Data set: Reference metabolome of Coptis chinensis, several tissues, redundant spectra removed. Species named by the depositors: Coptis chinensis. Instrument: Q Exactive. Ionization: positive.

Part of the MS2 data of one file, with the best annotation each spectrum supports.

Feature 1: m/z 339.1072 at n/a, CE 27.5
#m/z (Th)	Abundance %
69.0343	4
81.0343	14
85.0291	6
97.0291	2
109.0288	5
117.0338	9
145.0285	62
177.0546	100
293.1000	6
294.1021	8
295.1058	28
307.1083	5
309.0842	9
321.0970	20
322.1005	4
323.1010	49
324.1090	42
Ion formula C16H19O8+; adduct and structure open. (p = 1.00).
Peaks:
- 321.0970 = C16H17O7+ loss of H2O
- 177.0546 = C10H9O3+
- 145.0285 = C9H5O2+
- 117.0338 = C8H5O+
- 109.0288 = C6H5O2+
- 85.0291 = C4H5O2+
- 81.0343 = C5H5O+
- 69.0343 = C4H5O+

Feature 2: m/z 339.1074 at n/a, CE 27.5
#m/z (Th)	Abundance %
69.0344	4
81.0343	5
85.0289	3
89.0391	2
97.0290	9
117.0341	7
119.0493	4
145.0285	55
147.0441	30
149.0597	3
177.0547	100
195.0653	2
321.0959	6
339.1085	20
Ion formula C16H19O8+; adduct and structure open. (p = 1.00).
Peaks:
- 339.1085 = C16H19O8+ (precursor)
- 321.0959 = C16H17O7+ loss of H2O
- 177.0547 = C10H9O3+
- 147.0441 = C9H7O2+
- 145.0285 = C9H5O2+
- 117.0341 = C8H5O+
- 97.0290 = C5H5O2+
- 81.0343 = C5H5O+
- 69.0344 = C4H5O+

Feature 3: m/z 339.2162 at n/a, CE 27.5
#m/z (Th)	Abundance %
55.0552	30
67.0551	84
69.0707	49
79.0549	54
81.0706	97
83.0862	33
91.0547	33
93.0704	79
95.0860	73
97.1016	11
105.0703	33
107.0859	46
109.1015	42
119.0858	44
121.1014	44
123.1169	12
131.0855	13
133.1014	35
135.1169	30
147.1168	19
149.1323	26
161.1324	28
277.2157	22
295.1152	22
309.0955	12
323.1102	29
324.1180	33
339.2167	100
Ion formula C19H31O5+; adduct and structure open. (p = 0.99).
Peaks:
- 339.2167 = C19H31O5+ (precursor)
- 277.2157 = C18H29O2+ loss of CH2O3
- 161.1324 = C12H17+
- 149.1323 = C11H17+
- 147.1168 = C11H15+
- 135.1169 = C10H15+
- 133.1014 = C10H13+
- 131.0855 = C10H11+
- 123.1169 = C9H15+
- 121.1014 = C9H13+
- 119.0858 = C9H11+
- 109.1015 = C8H13+
- 107.0859 = C8H11+
- 105.0703 = C8H9+
- 97.1016 = C7H13+
- 95.0860 = C7H11+
- 93.0704 = C7H9+
- 91.0547 = C7H7+
- 83.0862 = C6H11+
- 81.0706 = C6H9+
- 79.0549 = C6H7+
- 69.0707 = C5H9+
- 67.0551 = C5H7+
- 55.0552 = C4H7+

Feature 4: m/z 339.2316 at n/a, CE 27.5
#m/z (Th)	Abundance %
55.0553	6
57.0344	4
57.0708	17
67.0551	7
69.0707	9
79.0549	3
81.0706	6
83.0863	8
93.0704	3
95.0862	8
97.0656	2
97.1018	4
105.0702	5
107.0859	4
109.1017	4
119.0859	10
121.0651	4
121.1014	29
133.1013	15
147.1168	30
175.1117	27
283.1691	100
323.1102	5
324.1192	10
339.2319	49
Ion formula C23H31O2+; adduct and structure open. (p = 0.92).
Peaks:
- 339.2319 = C23H31O2+ (precursor)
- 283.1691 = C19H23O2+ loss of C4H8
- 175.1117 = C12H15O+
- 147.1168 = C11H15+
- 133.1013 = C10H13+
- 121.1014 = C9H13+
- 119.0859 = C9H11+
- 107.0859 = C8H11+
- 105.0702 = C8H9+
- 95.0862 = C7H11+
- 83.0863 = C6H11+
- 81.0706 = C6H9+
- 69.0707 = C5H9+
- 67.0551 = C5H7+
- 57.0708 = C4H9+
- 57.0344 = C3H5O+

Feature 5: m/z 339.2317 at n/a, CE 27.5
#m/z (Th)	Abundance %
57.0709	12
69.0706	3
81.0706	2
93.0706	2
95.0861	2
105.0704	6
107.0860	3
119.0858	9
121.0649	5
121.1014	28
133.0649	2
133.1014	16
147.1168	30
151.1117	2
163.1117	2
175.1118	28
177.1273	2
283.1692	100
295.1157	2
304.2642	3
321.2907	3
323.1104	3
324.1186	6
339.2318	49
Ion formula C23H31O2+; adduct and structure open. (p = 0.92).
Peaks:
- 339.2318 = C23H31O2+ (precursor)
- 283.1692 = C19H23O2+ loss of C4H8
- 175.1118 = C12H15O+
- 147.1168 = C11H15+
- 133.1014 = C10H13+
- 121.1014 = C9H13+
- 121.0649 = C8H9O+
- 119.0858 = C9H11+
- 105.0704 = C8H9+
- 57.0709 = C4H9+

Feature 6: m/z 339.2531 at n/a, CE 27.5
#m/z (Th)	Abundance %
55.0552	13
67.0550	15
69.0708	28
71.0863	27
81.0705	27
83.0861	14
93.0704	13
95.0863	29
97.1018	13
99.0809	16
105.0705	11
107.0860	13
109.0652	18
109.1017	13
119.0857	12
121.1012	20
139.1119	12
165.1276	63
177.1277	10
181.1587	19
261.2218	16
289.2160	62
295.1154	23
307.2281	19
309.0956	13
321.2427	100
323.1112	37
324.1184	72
Likely formula C20H34O4 ([M+H]+, ion C20H35O4+). (p = 0.93).
Peaks:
- 321.2427 = C20H33O3+ loss of H2O
- 307.2281 = C19H31O3+ loss of CH4O
- 289.2160 = C19H29O2+ loss of CH6O2
- 261.2218 = C18H29O+ loss of C2H6O3
- 181.1587 = C12H21O+
- 177.1277 = C12H17O+
- 165.1276 = C11H17O+
- 139.1119 = C9H15O+
- 121.1012 = C9H13+
- 119.0857 = C9H11+
- 109.1017 = C8H13+
- 109.0652 = C7H9O+
- 107.0860 = C8H11+
- 105.0705 = C8H9+
- 99.0809 = C6H11O+
- 97.1018 = C7H13+
- 95.0863 = C7H11+
- 93.0704 = C7H9+
- 83.0861 = C6H11+
- 81.0705 = C6H9+
- 71.0863 = C5H11+
- 69.0708 = C5H9+
- 67.0550 = C5H7+
- 55.0552 = C4H7+

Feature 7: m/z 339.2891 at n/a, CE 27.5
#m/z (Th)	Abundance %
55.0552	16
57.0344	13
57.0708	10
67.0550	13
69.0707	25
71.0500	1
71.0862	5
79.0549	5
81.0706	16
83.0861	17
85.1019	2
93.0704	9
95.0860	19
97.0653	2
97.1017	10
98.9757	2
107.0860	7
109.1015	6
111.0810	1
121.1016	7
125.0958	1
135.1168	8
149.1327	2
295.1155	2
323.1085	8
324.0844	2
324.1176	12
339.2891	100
Likely formula C21H40O4 ([M+H-H2O]+, ion C21H39O3+). (p = 0.97).
Peaks:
- 339.2891 = C21H39O3+ (precursor)
- 149.1327 = C11H17+
- 135.1168 = C10H15+
- 125.0958 = C8H13O+
- 121.1016 = C9H13+
- 111.0810 = C7H11O+
- 109.1015 = C8H13+
- 107.0860 = C8H11+
- 97.1017 = C7H13+
- 97.0653 = C6H9O+
- 95.0860 = C7H11+
- 93.0704 = C7H9+
- 85.1019 = C6H13+
- 83.0861 = C6H11+
- 81.0706 = C6H9+
- 79.0549 = C6H7+
- 71.0862 = C5H11+
- 71.0500 = C4H7O+
- 69.0707 = C5H9+
- 67.0550 = C5H7+
- 57.0708 = C4H9+
- 57.0344 = C3H5O+
- 55.0552 = C4H7+

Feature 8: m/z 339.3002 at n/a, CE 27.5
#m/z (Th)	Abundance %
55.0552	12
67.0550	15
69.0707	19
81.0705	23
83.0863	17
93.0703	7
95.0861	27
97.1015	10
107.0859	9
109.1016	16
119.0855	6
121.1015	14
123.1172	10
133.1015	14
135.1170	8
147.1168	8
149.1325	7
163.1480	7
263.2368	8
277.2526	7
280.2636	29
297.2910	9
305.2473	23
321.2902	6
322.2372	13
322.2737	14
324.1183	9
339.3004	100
Ion formula C20H39N2O2+; adduct and structure open. (p = 0.96).
Peaks:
- 339.3004 = C20H39N2O2+ (precursor)
- 322.2737 = C20H36NO2+ loss of NH3
- 321.2902 = C20H37N2O+ loss of H2O
- 297.2910 = C18H37N2O+ loss of C2H2O
- 280.2636 = C18H34NO+ loss of C2H5NO
- 277.2526 = C19H33O+ loss of CH6N2O
- 263.2368 = C18H31O+ loss of C2H8N2O
- 163.1480 = C12H19+
- 149.1325 = C11H17+
- 147.1168 = C11H15+
- 135.1170 = C10H15+
- 133.1015 = C10H13+
- 123.1172 = C9H15+
- 121.1015 = C9H13+
- 119.0855 = C9H11+
- 109.1016 = C8H13+
- 107.0859 = C8H11+
- 97.1015 = C7H13+
- 95.0861 = C7H11+
- 93.0703 = C7H9+
- 83.0863 = C6H11+
- 81.0705 = C6H9+
- 69.0707 = C5H9+
- 67.0550 = C5H7+
- 55.0552 = C4H7+

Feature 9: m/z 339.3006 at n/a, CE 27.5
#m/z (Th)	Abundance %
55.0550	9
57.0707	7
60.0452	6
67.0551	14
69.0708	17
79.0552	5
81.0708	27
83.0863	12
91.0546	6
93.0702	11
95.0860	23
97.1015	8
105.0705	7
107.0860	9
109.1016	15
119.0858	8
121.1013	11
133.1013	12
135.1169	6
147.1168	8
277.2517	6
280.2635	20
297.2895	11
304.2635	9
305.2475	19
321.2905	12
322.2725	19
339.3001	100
Ion formula C20H39N2O2+; adduct and structure open. (p = 0.96).
Peaks:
- 339.3001 = C20H39N2O2+ (precursor)
- 321.2905 = C20H37N2O+ loss of H2O
- 304.2635 = C20H34NO+ loss of H2O + NH3
- 297.2895 = C18H37N2O+ loss of C2H2O
- 280.2635 = C18H34NO+ loss of C2H5NO
- 277.2517 = C19H33O+ loss of CH6N2O
- 147.1168 = C11H15+
- 135.1169 = C10H15+
- 133.1013 = C10H13+
- 121.1013 = C9H13+
- 119.0858 = C9H11+
- 109.1016 = C8H13+
- 107.0860 = C8H11+
- 105.0705 = C8H9+
- 97.1015 = C7H13+
- 95.0860 = C7H11+
- 93.0702 = C7H9+
- 91.0546 = C7H7+
- 83.0863 = C6H11+
- 81.0708 = C6H9+
- 79.0552 = C6H7+
- 69.0708 = C5H9+
- 67.0551 = C5H7+
- 60.0452 = C2H6NO+
- 57.0707 = C4H9+
- 55.0550 = C4H7+

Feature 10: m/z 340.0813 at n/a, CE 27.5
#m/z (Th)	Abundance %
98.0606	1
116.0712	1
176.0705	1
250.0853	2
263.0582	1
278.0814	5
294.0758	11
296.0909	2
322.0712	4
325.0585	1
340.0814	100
Likely formula C18H13NO6 ([M+H]+, ion C18H14NO6+). (p = 0.95).
Peaks:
- 340.0814 = C18H14NO6+ (precursor)
- 322.0712 = C18H12NO5+ loss of H2O
- 296.0909 = C17H14NO4+ loss of CO2
- 294.0758 = C17H12NO4+ loss of CH2O2
- 278.0814 = C17H12NO3+ loss of CH2O3
- 176.0705 = C10H10NO2+

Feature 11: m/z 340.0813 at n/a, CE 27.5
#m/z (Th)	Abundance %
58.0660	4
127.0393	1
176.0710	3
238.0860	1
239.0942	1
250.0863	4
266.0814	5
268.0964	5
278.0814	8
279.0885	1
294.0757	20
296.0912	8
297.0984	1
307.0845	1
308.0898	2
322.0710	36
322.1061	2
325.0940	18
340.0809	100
Likely formula C18H13NO6 ([M+H]+, ion C18H14NO6+). (p = 0.94).
Peaks:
- 340.0809 = C18H14NO6+ (precursor)
- 322.0710 = C18H12NO5+ loss of H2O
- 296.0912 = C17H14NO4+ loss of CO2
- 294.0757 = C17H12NO4+ loss of CH2O2
- 278.0814 = C17H12NO3+ loss of CH2O3
- 268.0964 = C16H14NO3+ loss of C2O3
- 266.0814 = C16H12NO3+ loss of C2H2O3
- 250.0863 = C16H12NO2+ loss of C2H2O4
- 176.0710 = C10H10NO2+

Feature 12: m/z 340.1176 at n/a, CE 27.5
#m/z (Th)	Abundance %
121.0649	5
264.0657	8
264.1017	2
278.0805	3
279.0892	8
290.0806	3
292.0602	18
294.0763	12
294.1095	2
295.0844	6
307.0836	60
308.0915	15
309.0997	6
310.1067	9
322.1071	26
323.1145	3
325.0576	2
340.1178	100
Likely formula C19H17NO5 ([M+H]+, ion C19H18NO5+). (p = 0.95).
Peaks:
- 340.1178 = C19H18NO5+ (precursor)
- 322.1071 = C19H16NO4+ loss of H2O
- 310.1067 = C18H16NO4+ loss of CH2O
- 309.0997 = C18H15NO4+•
- 308.0915 = C18H14NO4+ loss of CH4O
- 307.0836 = C18H13NO4+•
- 295.0844 = C17H13NO4+•
- 294.0763 = C17H12NO4+ loss of C2H6O
- 292.0602 = C17H10NO4+ loss of C2H8O
- 290.0806 = C18H12NO3+ loss of CH6O2
- 279.0892 = C17H13NO3+•
- 278.0805 = C17H12NO3+ loss of C2H6O2
- 264.0657 = C16H10NO3+ loss of C3H8O2
- 121.0649 = C8H9O+

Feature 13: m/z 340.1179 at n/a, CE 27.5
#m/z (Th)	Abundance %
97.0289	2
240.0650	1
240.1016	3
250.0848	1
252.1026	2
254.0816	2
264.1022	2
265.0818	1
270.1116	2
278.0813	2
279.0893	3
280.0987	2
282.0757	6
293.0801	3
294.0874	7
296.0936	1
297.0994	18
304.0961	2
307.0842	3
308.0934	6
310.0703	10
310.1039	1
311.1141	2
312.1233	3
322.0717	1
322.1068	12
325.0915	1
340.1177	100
Likely formula C19H17NO5 ([M+H]+, ion C19H18NO5+). (p = 0.92).
Peaks:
- 340.1177 = C19H18NO5+ (precursor)
- 322.1068 = C19H16NO4+ loss of H2O
- 312.1233 = C18H18NO4+ loss of CO
- 310.0703 = C17H12NO5+ loss of C2H6
- 307.0842 = C18H13NO4+•
- 304.0961 = C19H14NO3+ loss of 2 H2O
- 297.0994 = C17H15NO4+•
- 293.0801 = C18H13O4+ loss of CH5NO
- 282.0757 = C16H12NO4+ loss of C3H6O
- 279.0893 = C17H13NO3+•
- 278.0813 = C17H12NO3+ loss of C2H6O2
- 270.1116 = C16H16NO3+ loss of C3H2O2
- 264.1022 = C17H14NO2+ loss of C2H4O3
- 254.0816 = C15H12NO3+ loss of C4H6O2
- 252.1026 = C16H14NO2+ loss of C3H4O3
- 240.1016 = C15H14NO2+
- 240.0650 = C14H10NO3+
- 97.0289 = C5H5O2+

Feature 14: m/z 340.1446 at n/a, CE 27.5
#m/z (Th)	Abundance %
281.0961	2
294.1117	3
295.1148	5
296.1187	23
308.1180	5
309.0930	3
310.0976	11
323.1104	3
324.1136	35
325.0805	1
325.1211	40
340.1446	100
Ion formula probably C22H18N3O+. (p = 0.83).
Peaks:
- 340.1446 = C22H18N3O+ (precursor)
- 325.1211 = C21H15N3O+•
- 324.1136 = C21H14N3O+ loss of CH4
- 310.0976 = C20H12N3O+ loss of C2H6
- 308.1180 = C21H14N3+ loss of CH4O
- 296.1187 = C20H14N3+ loss of C2H4O
- 281.0961 = C21H13O+ loss of CH5N3

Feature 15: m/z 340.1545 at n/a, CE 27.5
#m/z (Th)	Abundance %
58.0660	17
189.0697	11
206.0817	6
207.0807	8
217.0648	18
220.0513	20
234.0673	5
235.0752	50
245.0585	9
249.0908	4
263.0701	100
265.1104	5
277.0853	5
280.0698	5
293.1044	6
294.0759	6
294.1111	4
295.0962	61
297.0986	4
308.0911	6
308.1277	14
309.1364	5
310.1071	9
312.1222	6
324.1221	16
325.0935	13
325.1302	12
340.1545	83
Ion formula C20H22NO4+; adduct and structure open. (p = 1.00).
Peaks:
- 340.1545 = C20H22NO4+ (precursor)
- 325.1302 = C19H19NO4+•
- 324.1221 = C19H18NO4+ loss of CH4
- 312.1222 = C18H18NO4+ loss of C2H4
- 310.1071 = C18H16NO4+ loss of C2H6
- 308.1277 = C19H18NO3+ loss of CH4O
- 295.0962 = C18H15O4+ loss of C2H7N
- 277.0853 = C18H13O3+ loss of C2H9NO
- 263.0701 = C17H11O3+ loss of C3H11NO
- 235.0752 = C16H11O2+
- 220.0513 = C15H8O2+•
- 207.0807 = C15H11O+
- 206.0817 = C11H12NO3+
- 189.0697 = C15H9+
- 58.0660 = C3H8N+

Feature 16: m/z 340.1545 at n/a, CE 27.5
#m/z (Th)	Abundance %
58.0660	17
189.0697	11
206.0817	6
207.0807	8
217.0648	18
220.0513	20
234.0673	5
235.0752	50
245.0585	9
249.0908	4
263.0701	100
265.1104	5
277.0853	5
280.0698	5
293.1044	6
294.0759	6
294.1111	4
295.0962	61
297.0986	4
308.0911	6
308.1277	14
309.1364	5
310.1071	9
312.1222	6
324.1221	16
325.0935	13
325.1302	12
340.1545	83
Ion formula C20H22NO4+; adduct and structure open. (p = 1.00).
Peaks:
- 340.1545 = C20H22NO4+ (precursor)
- 325.1302 = C19H19NO4+•
- 324.1221 = C19H18NO4+ loss of CH4
- 312.1222 = C18H18NO4+ loss of C2H4
- 310.1071 = C18H16NO4+ loss of C2H6
- 308.1277 = C19H18NO3+ loss of CH4O
- 295.0962 = C18H15O4+ loss of C2H7N
- 277.0853 = C18H13O3+ loss of C2H9NO
- 263.0701 = C17H11O3+ loss of C3H11NO
- 235.0752 = C16H11O2+
- 220.0513 = C15H8O2+•
- 207.0807 = C15H11O+
- 206.0817 = C11H12NO3+
- 189.0697 = C15H9+
- 58.0660 = C3H8N+

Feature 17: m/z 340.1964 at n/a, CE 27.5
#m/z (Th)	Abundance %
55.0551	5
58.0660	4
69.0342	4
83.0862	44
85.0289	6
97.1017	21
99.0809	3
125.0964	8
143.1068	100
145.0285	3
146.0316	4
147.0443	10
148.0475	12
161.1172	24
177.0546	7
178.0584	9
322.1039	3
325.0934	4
Likely formula C14H26O8 ([M+NH4]+, ion C14H30NO8+). (p = 0.95).
Peaks:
- 177.0546 = C10H9O3+
- 161.1172 = C8H17O3+
- 147.0443 = C9H7O2+
- 143.1068 = C8H15O2+
- 125.0964 = C8H13O+
- 97.1017 = C7H13+
- 85.0289 = C4H5O2+
- 83.0862 = C6H11+
- 55.0551 = C4H7+

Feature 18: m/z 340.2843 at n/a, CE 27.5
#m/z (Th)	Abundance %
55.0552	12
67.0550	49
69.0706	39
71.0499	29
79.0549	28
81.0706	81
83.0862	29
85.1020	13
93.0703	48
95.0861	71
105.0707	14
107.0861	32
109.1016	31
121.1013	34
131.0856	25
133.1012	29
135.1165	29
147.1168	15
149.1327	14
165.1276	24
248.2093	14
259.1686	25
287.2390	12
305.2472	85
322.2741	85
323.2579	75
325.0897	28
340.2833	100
Ion formula C20H38NO3+; adduct and structure open. (p = 1.00).
Peaks:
- 340.2833 = C20H38NO3+ (precursor)
- 323.2579 = C20H35O3+ loss of NH3
- 322.2741 = C20H36NO2+ loss of H2O
- 305.2472 = C20H33O2+ loss of H2O + NH3
- 165.1276 = C11H17O+
- 149.1327 = C11H17+
- 147.1168 = C11H15+
- 135.1165 = C10H15+
- 133.1012 = C10H13+
- 131.0856 = C10H11+
- 121.1013 = C9H13+
- 109.1016 = C8H13+
- 107.0861 = C8H11+
- 105.0707 = C8H9+
- 95.0861 = C7H11+
- 93.0703 = C7H9+
- 85.1020 = C6H13+
- 83.0862 = C6H11+
- 81.0706 = C6H9+
- 79.0549 = C6H7+
- 71.0499 = C4H7O+
- 69.0706 = C5H9+
- 67.0550 = C5H7+
- 55.0552 = C4H7+

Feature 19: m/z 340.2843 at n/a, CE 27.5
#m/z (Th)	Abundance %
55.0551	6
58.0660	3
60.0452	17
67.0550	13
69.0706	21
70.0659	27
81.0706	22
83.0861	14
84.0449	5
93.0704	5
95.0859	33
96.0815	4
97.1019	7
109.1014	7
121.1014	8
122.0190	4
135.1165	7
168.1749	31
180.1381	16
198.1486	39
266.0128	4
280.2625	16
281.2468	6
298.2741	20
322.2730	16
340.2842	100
Ion formula C20H38NO3+; adduct and structure open. (p = 0.99).
Peaks:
- 340.2842 = C20H38NO3+ (precursor)
- 322.2730 = C20H36NO2+ loss of H2O
- 298.2741 = C18H36NO2+ loss of C2H2O
- 281.2468 = C18H33O2+ loss of C2H5NO
- 198.1486 = C11H20NO2+
- 180.1381 = C11H18NO+
- 168.1749 = C11H22N+
- 135.1165 = C10H15+
- 121.1014 = C9H13+
- 109.1014 = C8H13+
- 97.1019 = C7H13+
- 96.0815 = C6H10N+
- 95.0859 = C7H11+
- 93.0704 = C7H9+
- 84.0449 = C4H6NO+
- 83.0861 = C6H11+
- 81.0706 = C6H9+
- 70.0659 = C4H8N+
- 69.0706 = C5H9+
- 67.0550 = C5H7+
- 60.0452 = C2H6NO+
- 58.0660 = C3H8N+
- 55.0551 = C4H7+

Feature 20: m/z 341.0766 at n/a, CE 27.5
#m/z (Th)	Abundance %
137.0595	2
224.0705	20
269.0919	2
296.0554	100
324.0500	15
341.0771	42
Ion formula probably C17H13N2O6+. (p = 0.86).
Peaks:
- 341.0771 = C17H13N2O6+ (precursor)
- 324.0500 = C17H10NO6+ loss of NH3
- 296.0554 = C16H10NO5+ loss of CH3NO
- 224.0705 = C14H10NO2+

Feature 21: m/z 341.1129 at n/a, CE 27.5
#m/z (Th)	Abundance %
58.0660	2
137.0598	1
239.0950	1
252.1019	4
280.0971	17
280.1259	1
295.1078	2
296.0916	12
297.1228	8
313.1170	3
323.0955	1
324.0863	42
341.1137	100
Ion formula C18H17N2O5+; adduct and structure open. (p = 0.92).
Peaks:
- 341.1137 = C18H17N2O5+ (precursor)
- 324.0863 = C18H14NO5+ loss of NH3
- 297.1228 = C17H17N2O3+ loss of CO2
- 296.0916 = C17H14NO4+ loss of CH3NO
- 295.1078 = C17H15N2O3+ loss of CH2O2
- 280.0971 = C17H14NO3+ loss of CH3NO2
- 252.1019 = C16H14NO2+ loss of C2H3NO3
- 58.0660 = C3H8N+

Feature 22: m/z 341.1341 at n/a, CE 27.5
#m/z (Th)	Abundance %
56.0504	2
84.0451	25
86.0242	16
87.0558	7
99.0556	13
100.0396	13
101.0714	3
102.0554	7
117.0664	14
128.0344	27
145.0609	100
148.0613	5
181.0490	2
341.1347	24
Ion C15H21N2O7+; neutral C15H20N2O7, RDBE 7; structure open.
Peaks:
- 341.1347 = C15H21N2O7+ (precursor)
- 148.0613 = C5H10NO4+
- 145.0609 = C5H9N2O3+
- 128.0344 = C5H6NO3+
- 117.0664 = C4H9N2O2+
- 102.0554 = C4H8NO2+
- 100.0396 = C4H6NO2+
- 99.0556 = C4H7N2O+
- 87.0558 = C3H7N2O+
- 86.0242 = C3H4NO2+
- 84.0451 = C4H6NO+
